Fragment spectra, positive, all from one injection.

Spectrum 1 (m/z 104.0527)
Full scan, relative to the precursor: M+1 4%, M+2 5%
61.011[100] C2H5S+ loss of C2H5N|62.014[68]|57.053[45]|56.049[36] C3H6N+ loss of CH4S|62.010[24]|58.995[21] C2H3S+ loss of C2H7N|57.034[7]|75.026[6] C3H7S+ loss of CH3N|57.047[6]|49.011[5] CH5S+ loss of C3H5N|77.006[5]|87.026[4]|46.995[4]|44.979[3]
Which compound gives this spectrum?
Composition C4H10NS+; not identified further. Possibly formed in the source. Retention time: 367 s. Collision energy 50.

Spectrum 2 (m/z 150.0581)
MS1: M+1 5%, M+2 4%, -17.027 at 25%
56.049[100] C3H6N+ loss of C2H6O2S|61.011[65] C2H5S+ loss of C3H7NO2|104.053[40] C4H10NS+ loss of CH2O2|133.032[31] C5H9O2S+ loss of NH3|102.055[11] C4H8NO2+ loss of CH4S|87.026[10] C4H7S+ loss of CH5NO2|74.024[9] C2H4NO2+ loss of C3H8S|84.044[4] C4H6NO+ loss of CH6OS|74.060[4] C3H8NO+ loss of C2H4OS|150.059[3] precursor
Annotation?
Level 2: Methionine | C5H11NO2S | [M+H]+ | CSCCC(N)C(=O)O. Compound class: Organic acids and derivatives / Carboxylic acids and derivatives. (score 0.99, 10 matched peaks). Retention time: 367 s. Collision energy 50.

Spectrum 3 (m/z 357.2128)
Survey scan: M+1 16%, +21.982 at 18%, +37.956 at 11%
70.065[100] C4H8N+|187.108[25] C8H15N2O3+|127.086[20] C6H11N2O+|86.096[18] C5H12N+|155.081[9] C7H11N2O2+|84.081[7] C5H10N+|244.130[7] C10H18N3O4+|163.984[5]|141.102[3]
Identity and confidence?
Ion C16H29N4O5+, likely [M+H]+ of C16H28N4O5; structure open. Likely class: Polypeptides. Retention time: 365 s. Collision energy 50.
Ranked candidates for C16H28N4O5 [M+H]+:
  CCC(C)C(N)C(=O)NCC(=O)N1CCCC1C(=O)NC(C)C(=O)O (in silico), p=0.20
  other, p=0.80

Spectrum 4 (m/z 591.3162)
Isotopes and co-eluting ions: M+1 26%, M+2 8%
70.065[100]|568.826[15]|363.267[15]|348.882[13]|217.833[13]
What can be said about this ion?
Unknown. Retention time: 365 s. Collision energy 50.

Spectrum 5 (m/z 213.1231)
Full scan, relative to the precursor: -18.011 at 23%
70.065[100] C4H8N+|213.124[11] precursor|86.096[11] C5H12N+|72.081[8] C4H10N+|116.071[7] C5H10NO2+ loss of C5H7NO|137.071[6] C7H9N2O+ loss of C3H8O2|58.065[4] C3H8N+|138.079[4]|153.102[4]|139.124[3]|71.068[3]
Identity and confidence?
Composition C10H17N2O3+; not identified further. Likely class: Carboxylic acids and derivatives. Retention time: 365 s. Collision energy 50.

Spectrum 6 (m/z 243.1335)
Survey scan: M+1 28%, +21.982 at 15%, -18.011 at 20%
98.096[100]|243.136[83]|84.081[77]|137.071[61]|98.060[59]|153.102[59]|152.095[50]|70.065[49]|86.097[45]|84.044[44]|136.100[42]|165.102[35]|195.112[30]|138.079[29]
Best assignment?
Not annotated. Retention time: 365 s. Collision energy 50.

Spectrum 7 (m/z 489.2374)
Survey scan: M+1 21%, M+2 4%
70.065[100] C4H8N+|86.096[26] C5H12N+|104.053[22] C4H10NS+|183.149[15] C10H19N2O+|56.049[14] C3H6N+|61.011[7] C2H5S+|211.144[7] C11H19N2O2+|201.105[5] C9H17N2OS+|358.197[5] C16H28N3O6+|199.108[4] C9H15N2O3+|342.184[4] C16H28N3O3S+|227.102[4]|261.144[3]|181.097[3]
Which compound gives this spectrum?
Ion C21H37N4O7S+, likely [M+H]+ of C21H36N4O7S; structure open. Likely class: Polypeptides. Retention time: 367 s. Collision energy 50.
Ranked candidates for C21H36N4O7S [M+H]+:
  CCC(C)C(NC(=O)C1CCCN1C(=O)C(N)CCSC)C(=O)NC(CCC(=O)O)C(=O)O (in silico), p=0.15
  other, p=0.85

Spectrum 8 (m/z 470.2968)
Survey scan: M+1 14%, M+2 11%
84.081[100] C5H10N+|129.102[63] C6H13N2O+|70.065[22] C4H8N+|72.081[22] C4H10N+|86.096[10] C5H12N+|84.044[10] C4H6NO+|183.113[8] C9H15N2O2+|183.150[4] C10H19N2O+|357.213[4] C16H29N4O5+|147.112[3]|260.196[3]
Best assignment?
Ion C22H40N5O6+, likely [M+H]+ of C22H39N5O6; structure open. Retention time: 367 s. Collision energy 50.

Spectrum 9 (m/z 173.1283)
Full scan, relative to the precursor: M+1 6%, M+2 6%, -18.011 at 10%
56.049[100] C3H6N+|128.107[80] C7H14NO+ loss of CH3NO|110.096[72] C7H12N+ loss of CH5NO2|72.081[68] C4H10N+|101.071[46] C4H9N2O+ loss of C4H8O|84.044[40] C4H6NO+ loss of C4H11NO|55.054[40] C4H7+|58.065[40] C3H8N+|74.060[29] C3H8NO+ loss of C5H9NO|73.040[25] C2H5N2O+|108.081[21] C7H10N+ loss of CH7NO2|71.073[18]|84.081[16] C5H10N+ loss of C3H7NO2|70.065[15] C4H8N+
Which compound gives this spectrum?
Composition C8H17N2O2+; not identified further. Retention time: 367 s. Collision energy 50.

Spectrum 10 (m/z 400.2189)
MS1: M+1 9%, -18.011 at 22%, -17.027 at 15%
70.065[100] C4H8N+|136.076[39] C8H10NO+|127.086[16] C6H11N2O+|244.130[12] C10H18N3O4+|72.081[12] C4H10N+|155.081[9] C7H11N2O2+|141.102[9] C7H13N2O+|169.097[8] C8H13N2O2+|207.112[7] C11H15N2O2+|120.081[6] C8H10N+|301.151[5] C12H21N4O5+ loss of C5H9NO|226.118[5] C10H16N3O3+|91.054[4] C7H7+|119.050[4] C8H7O+
Best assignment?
Ion C17H30N5O6+, likely [M+H]+ of C17H29N5O6; structure open. Likely class: Polypeptides. Retention time: 366 s. Collision energy 50.
Ranked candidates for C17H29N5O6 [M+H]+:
  CC(NC(=O)C1CCCN1C(=O)CNC(=O)C(N)C(C)C)C(=O)NCC(=O)O (in silico), p=0.20
  other, p=0.80

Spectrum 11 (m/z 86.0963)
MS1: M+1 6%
86.096[100] precursor|44.049[93] C2H6N+ loss of C3H6|69.070[35] C5H9+ loss of NH3|41.039[28] C3H5+ loss of C2H7N|43.054[23] C3H7+ loss of C2H5N|57.057[10]|42.034[5] C2H4N+ loss of C3H8
Best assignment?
Composition C5H12N+; not identified further. Possibly formed in the source. Retention time: 366 s. Collision energy 50.

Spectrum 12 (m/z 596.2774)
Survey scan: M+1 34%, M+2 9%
70.065[100] C4H8N+|247.113[17]|467.286[10]|418.911[8]|247.720[8]|225.750[8]
What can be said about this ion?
Formula only (level 4): C30H35F2N7O4, [M+H]+. Retention time: 367 s. Collision energy 50.

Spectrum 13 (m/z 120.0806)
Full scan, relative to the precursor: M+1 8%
120.081[100] precursor|103.054[52] C8H7+ loss of NH3|93.070[9] C7H9+ loss of HCN|91.054[5] C7H7+ loss of CH3N|77.038[4] C6H5+ loss of C2H5N|74.060[2]|42.034[2] C2H4N+ loss of C6H6|56.049[2] C3H6N+ loss of C5H4|105.044[2]
Identity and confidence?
Composition C8H10N+; not identified further. Possibly formed in the source. Retention time: 367 s. Collision energy 50.

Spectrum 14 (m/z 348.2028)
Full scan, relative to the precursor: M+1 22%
96.081[100] C6H10N+|70.065[63] C4H8N+|289.155[34] C16H21N2O3+ loss of CH5N3|146.096[26] C10H12N+|98.096[25] C6H12N+|348.203[23] precursor|141.102[16] C7H13N2O+|120.081[10] C8H10N+|331.178[8]|112.087[7] C5H10N3+|192.102[7] C11H14NO2+|183.124[6] C8H15N4O+|261.124[5] C14H17N2O3+ loss of C3H9N3|157.145[5] C7H17N4+
What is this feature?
Composition C17H26N5O3+; not identified further. Likely class: Carboxylic acids and derivatives. Retention time: 367 s. Collision energy 50.

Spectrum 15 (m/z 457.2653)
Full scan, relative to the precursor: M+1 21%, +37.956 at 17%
70.065[100] C4H8N+|72.081[62] C4H10N+|86.096[44] C5H12N+|84.044[15] C4H6NO+|181.097[13] C9H13N2O2+|209.093[7] C10H13N2O3+|199.109[6]|169.133[5] C9H17N2O+|55.054[5] C4H7+|197.129[5] C10H17N2O2+|231.171[5] C11H23N2O3+|199.181[4] C11H23N2O+|102.055[3]|215.140[3]
Annotation?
Composition C21H37N4O7+; not identified further. Retention time: 367 s. Collision energy 50.

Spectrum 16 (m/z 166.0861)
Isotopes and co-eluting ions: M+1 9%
120.081[100] C8H10N+ loss of CH2O2|103.054[14] C8H7+ loss of CH5NO2
What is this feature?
[M+H]+, C9H11NO2, NC(Cc1ccccc1)C(=O)O, Phenylalanine [level 2]. Class: Organic acids and derivatives > Carboxylic acids and derivatives. Retention time: 366 s. Collision energy 50.

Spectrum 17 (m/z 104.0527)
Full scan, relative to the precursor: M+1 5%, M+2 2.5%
61.011[100] C2H5S+ loss of C2H5N|56.049[54] C3H6N+ loss of CH4S
What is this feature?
Composition C4H10NS+; not identified further. Possibly formed in the source. Retention time: 366 s. Collision energy 50.

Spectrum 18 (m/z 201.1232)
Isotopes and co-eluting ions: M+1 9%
72.081[100] C4H10N+|74.060[66] C3H8NO+|56.049[26] C3H6N+|70.065[26] C4H8N+|128.107[24] C7H14NO+ loss of C2H3NO2|101.071[18] C4H9N2O+|173.129[18] C8H17N2O2+ loss of CO|58.065[18] C3H8N+|55.054[17] C4H7+|110.096[13] C7H12N+ loss of C2H5NO3|153.103[12] C8H13N2O+ loss of CH4O2|108.081[8] C7H10N+ loss of C2H7NO3|84.044[8] C4H6NO+|129.102[7] C6H13N2O+ loss of C3H4O2
What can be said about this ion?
Composition C9H17N2O3+; not identified further. Retention time: 366 s. Collision energy 50.

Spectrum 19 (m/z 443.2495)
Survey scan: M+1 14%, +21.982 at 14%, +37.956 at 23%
70.065[100] C4H8N+|231.098[28] C9H15N2O5+|86.096[22] C5H12N+|72.081[9] C4H10N+
Identity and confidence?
Ion C20H35N4O7+, likely [M+H]+ of C20H34N4O7; structure open. Retention time: 366 s. Collision energy 50.
Ranked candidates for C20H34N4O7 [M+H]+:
  CCC(C)C(N)C(=O)NC(C(=O)N1CCCC1C(=O)NC(CC(=O)O)C(=O)O)C(C)C (in silico), p=0.08
  CCC(C)C(NC(=O)C(N)C(C)C)C(=O)N1CCCC1C(=O)NC(CC(=O)O)C(=O)O (in silico), p=0.03
  other, p=0.89

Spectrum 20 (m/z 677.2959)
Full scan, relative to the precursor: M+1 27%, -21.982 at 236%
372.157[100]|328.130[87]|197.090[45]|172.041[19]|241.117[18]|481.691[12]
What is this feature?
No annotation. Retention time: 365 s. Collision energy 50.

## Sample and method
MS platform: Thermo Orbitrap Exploris 240
Sample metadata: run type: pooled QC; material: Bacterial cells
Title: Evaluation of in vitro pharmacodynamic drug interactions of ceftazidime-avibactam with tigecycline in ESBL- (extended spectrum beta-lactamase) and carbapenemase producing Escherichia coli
